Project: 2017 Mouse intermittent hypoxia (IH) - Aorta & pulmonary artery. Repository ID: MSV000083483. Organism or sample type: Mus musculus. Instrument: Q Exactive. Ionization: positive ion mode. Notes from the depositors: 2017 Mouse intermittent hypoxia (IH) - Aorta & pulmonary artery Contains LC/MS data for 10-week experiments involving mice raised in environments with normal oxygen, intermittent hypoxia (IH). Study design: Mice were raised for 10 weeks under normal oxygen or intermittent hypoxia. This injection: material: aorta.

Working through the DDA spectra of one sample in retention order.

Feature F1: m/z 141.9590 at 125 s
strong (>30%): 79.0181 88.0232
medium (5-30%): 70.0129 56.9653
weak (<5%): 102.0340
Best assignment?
Unknown.

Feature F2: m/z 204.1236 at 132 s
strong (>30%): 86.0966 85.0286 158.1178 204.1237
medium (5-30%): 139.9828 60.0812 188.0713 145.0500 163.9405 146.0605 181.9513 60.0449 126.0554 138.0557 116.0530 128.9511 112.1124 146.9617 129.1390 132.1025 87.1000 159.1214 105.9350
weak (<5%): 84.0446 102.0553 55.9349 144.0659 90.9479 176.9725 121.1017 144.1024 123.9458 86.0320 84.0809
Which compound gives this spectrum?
Ion formula C9H18NO4+; adduct and structure open.
Peak formulas, by exact mass: 60.0449 = C2H6NO+; 60.0812 = C3H10N+; 84.0446 = C4H6NO+; 85.0286 = C4H5O2+; 86.0966 = C5H12N+; 102.0553 = C4H8NO2+; 112.1124 = C7H14N+ loss of C2H4O4; 126.0554 = C6H8NO2+ loss of C3H10O2; 132.1025 = C6H14NO2+ loss of C3H4O2; 138.0557 = C7H8NO2+ loss of C2H10O2; 144.0659 = C6H10NO3+ loss of C3H8O; 145.0500 = C6H9O4+ loss of C3H9N; 158.1178 = C8H16NO2+ loss of CH2O2; 204.1237 = precursor

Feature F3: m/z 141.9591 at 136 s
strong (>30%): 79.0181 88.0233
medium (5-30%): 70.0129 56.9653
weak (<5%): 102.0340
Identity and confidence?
No confident match or formula.

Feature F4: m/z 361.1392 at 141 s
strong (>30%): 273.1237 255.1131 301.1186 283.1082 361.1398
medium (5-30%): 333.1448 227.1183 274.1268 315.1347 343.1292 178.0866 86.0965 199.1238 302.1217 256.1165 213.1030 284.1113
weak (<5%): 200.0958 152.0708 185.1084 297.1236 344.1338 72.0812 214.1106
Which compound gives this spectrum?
C18H21N2O6+; most likely C18H20N2O6 as [M+H]+. No structure assigned.
Chance of each structure for C18H20N2O6 [M+H]+: CC1=C(CCC(=O)O)C(=Cc2[nH]c(C=O)c(C)c2CCC(=O)O)NC1=O (in silico) 9%; Cc1c(-c2[nH]c(C=O)c(CCC(=O)O)c2C)[nH]c(C=O)c1CCC(=O)O (in silico) 3%; Cc1c(C=O)[nH]c(-c2[nH]c(C=O)c(C)c2CCC(=O)O)c1CCC(=O)O (in silico) 3%; not listed 85%
Peak formulas, by exact mass: 86.0965 = C5H12N+; 178.0866 = C10H12NO2+; 199.1238 = C13H15N2+; 213.1030 = C13H13N2O+; 227.1183 = C14H15N2O+; 255.1131 = C15H15N2O2+; 273.1237 = C15H17N2O3+ loss of C3H4O3; 283.1082 = C16H15N2O3+ loss of C2H6O3; 301.1186 = C16H17N2O4+ loss of C2H4O2; 315.1347 = C17H19N2O4+ loss of CH2O2; 333.1448 = C17H21N2O5+ loss of CO; 343.1292 = C18H19N2O5+ loss of H2O; 361.1398 = precursor

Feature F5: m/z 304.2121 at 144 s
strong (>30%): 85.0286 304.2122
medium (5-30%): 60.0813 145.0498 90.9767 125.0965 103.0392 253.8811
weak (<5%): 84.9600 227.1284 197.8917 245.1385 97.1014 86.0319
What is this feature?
Lipid: CAR 8:0;O (C15H29NO5, [M+H]+). Only the carbons, unsaturation and extra oxygens of the chain are known.
Peak formulas, by exact mass: 60.0813 = C3H10N+; 85.0286 = C4H5O2+; 103.0392 = C4H7O3+; 125.0965 = C8H13O+; 145.0498 = C6H9O4+; 227.1284 = C12H19O4+ loss of C3H11NO; 304.2122 = precursor

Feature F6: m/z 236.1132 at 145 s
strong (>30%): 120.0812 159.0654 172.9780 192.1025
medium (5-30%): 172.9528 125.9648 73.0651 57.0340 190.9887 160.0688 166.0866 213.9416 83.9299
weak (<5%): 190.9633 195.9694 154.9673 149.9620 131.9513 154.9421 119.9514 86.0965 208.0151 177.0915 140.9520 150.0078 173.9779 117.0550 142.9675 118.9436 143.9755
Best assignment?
Ion formula C9H18NO6+; adduct and structure open.
Peak formulas, by exact mass: 57.0340 = C3H5O+; 73.0651 = C4H9O+; 159.0654 = C7H11O4+ loss of C2H7NO2

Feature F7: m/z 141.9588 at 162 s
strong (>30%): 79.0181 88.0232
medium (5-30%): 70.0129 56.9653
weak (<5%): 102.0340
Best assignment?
Not annotated.

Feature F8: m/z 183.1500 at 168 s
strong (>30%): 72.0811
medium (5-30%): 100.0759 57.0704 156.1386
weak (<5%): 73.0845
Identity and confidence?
Ion formula C10H19N2O+; adduct and structure open.
Peak formulas, by exact mass: 57.0704 = C4H9+; 72.0811 = C4H10N+; 100.0759 = C5H10NO+ loss of C5H9N; 156.1386 = C9H18NO+ loss of HCN

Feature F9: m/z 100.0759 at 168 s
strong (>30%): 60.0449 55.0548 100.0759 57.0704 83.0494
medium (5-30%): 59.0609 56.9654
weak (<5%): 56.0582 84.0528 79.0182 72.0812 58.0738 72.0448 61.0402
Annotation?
Ion formula C5H10NO+; adduct and structure open.
Peak formulas, by exact mass: 55.0548 = C4H7+ loss of CH3NO; 57.0704 = C4H9+ loss of HNCO; 60.0449 = C2H6NO+ loss of C3H4; 83.0494 = C5H7O+ loss of NH3; 100.0759 = precursor

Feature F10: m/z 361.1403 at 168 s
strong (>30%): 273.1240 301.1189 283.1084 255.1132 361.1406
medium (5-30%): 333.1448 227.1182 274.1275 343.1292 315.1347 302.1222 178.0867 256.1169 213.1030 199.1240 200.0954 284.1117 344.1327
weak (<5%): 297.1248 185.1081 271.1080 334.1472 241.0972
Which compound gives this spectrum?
C18H21N2O6+; most likely C18H20N2O6 as [M+H]+. No structure assigned.
Chance of each structure for C18H20N2O6 [M+H]+: CC1=C(CCC(=O)O)C(=Cc2[nH]c(C=O)c(C)c2CCC(=O)O)NC1=O (in silico) 9%; Cc1c(-c2[nH]c(C=O)c(CCC(=O)O)c2C)[nH]c(C=O)c1CCC(=O)O (in silico) 3%; Cc1c(C=O)[nH]c(-c2[nH]c(C=O)c(C)c2CCC(=O)O)c1CCC(=O)O (in silico) 3%; not listed 85%
Peak formulas, by exact mass: 178.0867 = C10H12NO2+; 199.1240 = C13H15N2+; 213.1030 = C13H13N2O+; 227.1182 = C14H15N2O+; 255.1132 = C15H15N2O2+; 273.1240 = C15H17N2O3+ loss of C3H4O3; 283.1084 = C16H15N2O3+ loss of C2H6O3; 301.1189 = C16H17N2O4+ loss of C2H4O2; 315.1347 = C17H19N2O4+ loss of CH2O2; 333.1448 = C17H21N2O5+ loss of CO; 343.1292 = C18H19N2O5+ loss of H2O; 361.1406 = precursor

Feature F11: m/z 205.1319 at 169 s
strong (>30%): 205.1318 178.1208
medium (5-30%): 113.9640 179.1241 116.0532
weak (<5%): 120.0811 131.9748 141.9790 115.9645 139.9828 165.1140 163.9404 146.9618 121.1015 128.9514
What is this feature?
Ion formula C10H18N2NaO+; adduct and structure open.
Peak formulas, by exact mass: 120.0811 = C8H10N+ loss of C2H8NNaO; 178.1208 = C9H17NNaO+ loss of HCN; 205.1318 = precursor

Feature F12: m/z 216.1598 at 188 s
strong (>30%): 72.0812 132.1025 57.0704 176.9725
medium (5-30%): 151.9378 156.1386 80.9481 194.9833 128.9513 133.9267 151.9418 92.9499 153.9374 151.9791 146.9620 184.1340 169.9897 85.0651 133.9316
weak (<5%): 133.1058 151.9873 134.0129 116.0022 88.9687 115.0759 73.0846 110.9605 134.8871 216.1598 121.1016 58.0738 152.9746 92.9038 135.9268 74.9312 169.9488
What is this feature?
C11H22NO3+; most likely C11H21NO3 as [M+H]+. No structure assigned.
Peak formulas, by exact mass: 57.0704 = C4H9+; 72.0812 = C4H10N+; 85.0651 = C5H9O+; 132.1025 = C6H14NO2+ loss of C5H8O; 156.1386 = C9H18NO+ loss of C2H4O2; 184.1340 = C10H18NO2+ loss of CH4O; 216.1598 = precursor

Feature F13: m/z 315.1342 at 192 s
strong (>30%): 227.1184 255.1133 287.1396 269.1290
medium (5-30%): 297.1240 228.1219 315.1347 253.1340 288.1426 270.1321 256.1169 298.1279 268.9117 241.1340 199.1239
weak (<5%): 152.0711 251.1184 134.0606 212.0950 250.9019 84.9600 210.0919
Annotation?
C17H19N2O4+; most likely C17H18N2O4 as [M+H]+. No structure assigned. Class: Tetrapyrroles and derivatives.
Chance of each structure for C17H18N2O4 [M+H]+: C=CC1=C(C)C(=O)NC1=Cc1[nH]c(C=O)c(CCC(=O)O)c1C 27%; C=CC1=C(C)C(=Cc2[nH]c(C=O)c(CCC(=O)O)c2C)NC1=O 6%; not listed 67%
Peak formulas, by exact mass: 134.0606 = C8H8NO+; 152.0711 = C8H10NO2+; 199.1239 = C13H15N2+; 227.1184 = C14H15N2O+ loss of C3H4O3; 241.1340 = C15H17N2O+ loss of C2H2O3; 251.1184 = C16H15N2O+ loss of CH2O2 + H2O; 253.1340 = C16H17N2O+ loss of CH2O3; 255.1133 = C15H15N2O2+ loss of C2H4O2; 269.1290 = C16H17N2O2+ loss of CH2O2; 287.1396 = C16H19N2O3+ loss of CO; 297.1240 = C17H17N2O3+ loss of H2O; 315.1347 = precursor

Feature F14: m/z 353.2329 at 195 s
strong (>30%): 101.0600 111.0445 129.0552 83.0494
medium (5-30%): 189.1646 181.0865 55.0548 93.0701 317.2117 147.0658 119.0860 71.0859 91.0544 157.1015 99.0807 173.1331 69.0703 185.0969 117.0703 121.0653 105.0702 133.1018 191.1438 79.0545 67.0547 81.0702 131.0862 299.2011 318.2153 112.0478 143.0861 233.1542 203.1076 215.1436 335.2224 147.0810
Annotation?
Ion formula C20H33O5+; adduct and structure open.
Peak formulas, by exact mass: 55.0548 = C4H7+; 67.0547 = C5H7+; 69.0703 = C5H9+; 71.0859 = C5H11+; 79.0545 = C6H7+; 81.0702 = C6H9+; 83.0494 = C5H7O+; 91.0544 = C7H7+; 93.0701 = C7H9+; 99.0807 = C6H11O+; 101.0600 = C5H9O2+; 105.0702 = C8H9+; 111.0445 = C6H7O2+; 117.0703 = C9H9+; 119.0860 = C9H11+; 121.0653 = C8H9O+; 129.0552 = C6H9O3+; 131.0862 = C10H11+; 133.1018 = C10H13+; 143.0861 = C11H11+; 147.0658 = C6H11O4+; 147.0810 = C10H11O+; 157.1015 = C12H13+; 173.1331 = C13H17+; 181.0865 = C10H13O3+; 185.0969 = C13H13O+; 189.1646 = C14H21+; 191.1438 = C13H19O+; 233.1542 = C15H21O2+; 299.2011 = C20H27O2+ loss of 3 H2O; 317.2117 = C20H29O3+ loss of 2 H2O; 335.2224 = C20H31O4+ loss of H2O

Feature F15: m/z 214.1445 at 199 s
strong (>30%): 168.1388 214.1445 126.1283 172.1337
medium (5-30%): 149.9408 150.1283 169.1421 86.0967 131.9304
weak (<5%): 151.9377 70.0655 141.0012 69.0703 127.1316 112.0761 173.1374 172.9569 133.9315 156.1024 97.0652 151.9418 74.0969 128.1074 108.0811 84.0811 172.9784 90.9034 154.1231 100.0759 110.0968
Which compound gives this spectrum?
C11H20NO3+; most likely C11H19NO3 as [M+H]+. No structure assigned. Class: Carboxylic acids and derivatives.
Chance of each structure for C11H19NO3 [M+H]+: 4-methyl-2-[[(Z)-4-oxopent-2-en-2-yl]amino]pentanoic acid, CC(=O)C=C(C)NC(CC(C)C)C(=O)O 30%; CCC(C)C(NC(C)=CC(C)=O)C(=O)O (in silico) 3%; not listed 67%
Peak formulas, by exact mass: 69.0703 = C5H9+; 70.0655 = C4H8N+; 86.0967 = C5H12N+; 112.0761 = C6H10NO+; 126.1283 = C8H16N+ loss of C3H4O3; 150.1283 = C10H16N+ loss of CH2O2 + H2O; 168.1388 = C10H18NO+ loss of CH2O2; 172.1337 = C9H18NO2+ loss of C2H2O; 214.1445 = precursor

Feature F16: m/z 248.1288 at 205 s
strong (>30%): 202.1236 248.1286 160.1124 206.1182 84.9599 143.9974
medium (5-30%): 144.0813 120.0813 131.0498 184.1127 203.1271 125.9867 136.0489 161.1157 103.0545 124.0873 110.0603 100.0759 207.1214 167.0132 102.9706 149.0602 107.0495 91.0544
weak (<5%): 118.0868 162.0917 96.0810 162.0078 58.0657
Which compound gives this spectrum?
C14H18NO3+; most likely C14H17NO3 as [M+H]+. No structure assigned.
Chance of each structure for C14H17NO3 [M+H]+: 2-(4-oxopent-2-en-2-ylamino)-3-phenylpropanoic acid, CC(=O)C=C(C)NC(Cc1ccccc1)C(=O)O 44%; not listed 56%
Peak formulas, by exact mass: 91.0544 = C7H7+; 100.0759 = C5H10NO+; 103.0545 = C8H7+; 107.0495 = C7H7O+; 110.0603 = C6H8NO+; 118.0868 = C5H12NO2+; 120.0813 = C8H10N+; 131.0498 = C9H7O+; 144.0813 = C10H10N+; 149.0602 = C9H9O2+ loss of C5H9NO; 160.1124 = C11H14N+ loss of C3H4O3; 184.1127 = C13H14N+ loss of CH2O2 + H2O; 202.1236 = C13H16NO+ loss of CH2O2; 206.1182 = C12H16NO2+ loss of C2H2O; 248.1286 = precursor

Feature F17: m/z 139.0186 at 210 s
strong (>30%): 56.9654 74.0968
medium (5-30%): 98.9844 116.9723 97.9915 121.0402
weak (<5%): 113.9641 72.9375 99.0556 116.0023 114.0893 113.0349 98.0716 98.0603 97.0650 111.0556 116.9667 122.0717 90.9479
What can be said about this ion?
Unknown.

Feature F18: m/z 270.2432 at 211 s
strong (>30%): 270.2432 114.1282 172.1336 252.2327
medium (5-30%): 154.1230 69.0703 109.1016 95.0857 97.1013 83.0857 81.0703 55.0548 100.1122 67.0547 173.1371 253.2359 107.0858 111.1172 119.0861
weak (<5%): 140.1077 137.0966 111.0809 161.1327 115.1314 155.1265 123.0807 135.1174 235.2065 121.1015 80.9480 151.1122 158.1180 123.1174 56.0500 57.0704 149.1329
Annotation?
Ion formula C16H32NO2+; adduct and structure open.
Peak formulas, by exact mass: 55.0548 = C4H7+; 67.0547 = C5H7+; 69.0703 = C5H9+; 81.0703 = C6H9+; 83.0857 = C6H11+; 95.0857 = C7H11+; 97.1013 = C7H13+; 100.1122 = C6H14N+; 107.0858 = C8H11+; 109.1016 = C8H13+; 111.1172 = C8H15+; 114.1282 = C7H16N+; 119.0861 = C9H11+; 137.0966 = C9H13O+; 140.1077 = C8H14NO+; 154.1230 = C9H16NO+; 172.1336 = C9H18NO2+ loss of C7H14; 252.2327 = C16H30NO+ loss of H2O; 270.2432 = precursor
